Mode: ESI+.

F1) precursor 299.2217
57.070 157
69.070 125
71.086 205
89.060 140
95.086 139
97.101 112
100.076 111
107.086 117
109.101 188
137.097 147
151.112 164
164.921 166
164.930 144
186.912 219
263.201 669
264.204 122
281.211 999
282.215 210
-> Ion C17H31O4+, likely [M+H]+ of C17H30O4; structure open. Confidence 0.95. It comes off at 4.9 min.
Peak formulas, by exact mass: m/z 57.070 C4H9+; m/z 69.070 C5H9+; m/z 71.086 C5H11+; m/z 95.086 C7H11+; m/z 97.101 C7H13+; m/z 107.086 C8H11+; m/z 109.101 C8H13+; m/z 137.097 C9H13O+; m/z 151.112 C10H15O+; m/z 263.201 C17H27O2+ loss of 2 H2O; m/z 281.211 C17H29O3+ loss of H2O

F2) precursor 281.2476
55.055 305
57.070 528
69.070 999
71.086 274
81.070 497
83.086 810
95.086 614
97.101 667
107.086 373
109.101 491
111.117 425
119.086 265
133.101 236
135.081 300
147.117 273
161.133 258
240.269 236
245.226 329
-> Composition C18H33O2+; not identified further. Class: Fatty Acyls. Confidence 1.00. It comes off at 5.0 min.
Peak formulas, by exact mass: m/z 55.055 C4H7+; m/z 57.070 C4H9+; m/z 69.070 C5H9+; m/z 71.086 C5H11+; m/z 81.070 C6H9+; m/z 83.086 C6H11+; m/z 95.086 C7H11+; m/z 97.101 C7H13+; m/z 107.086 C8H11+; m/z 109.101 C8H13+; m/z 111.117 C8H15+; m/z 119.086 C9H11+; m/z 133.101 C10H13+; m/z 135.081 C9H11O+; m/z 147.117 C11H15+; m/z 245.226 C18H29+ loss of 2 H2O

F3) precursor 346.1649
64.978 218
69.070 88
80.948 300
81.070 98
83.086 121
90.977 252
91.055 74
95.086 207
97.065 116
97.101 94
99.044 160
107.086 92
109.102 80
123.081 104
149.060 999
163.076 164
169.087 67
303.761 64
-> Ion C19H24NO5+, likely [M+NH4]+ of C19H20O5; structure open. Confidence 0.91. It comes off at 5.1 min.
Ranked candidates for C19H20O5 [M+NH4]+: 3-(2-benzoyloxyethoxy)propyl benzoate, O=C(OCCCOCCOC(=O)c1ccccc1)c1ccccc1 (16%); 2-(2-benzoyloxypropoxy)ethyl benzoate, CC(COCCOC(=O)c1ccccc1)OC(=O)c1ccccc1 (8%); not listed (76%)
Peak formulas, by exact mass: m/z 69.070 C5H9+; m/z 81.070 C6H9+; m/z 83.086 C6H11+; m/z 91.055 C7H7+; m/z 95.086 C7H11+; m/z 97.065 C6H9O+; m/z 97.101 C7H13+; m/z 99.044 C5H7O2+; m/z 107.086 C8H11+; m/z 109.102 C8H13+; m/z 123.081 C8H11O+; m/z 149.060 C9H9O2+; m/z 163.076 C10H11O2+; m/z 169.087 C9H13O3+
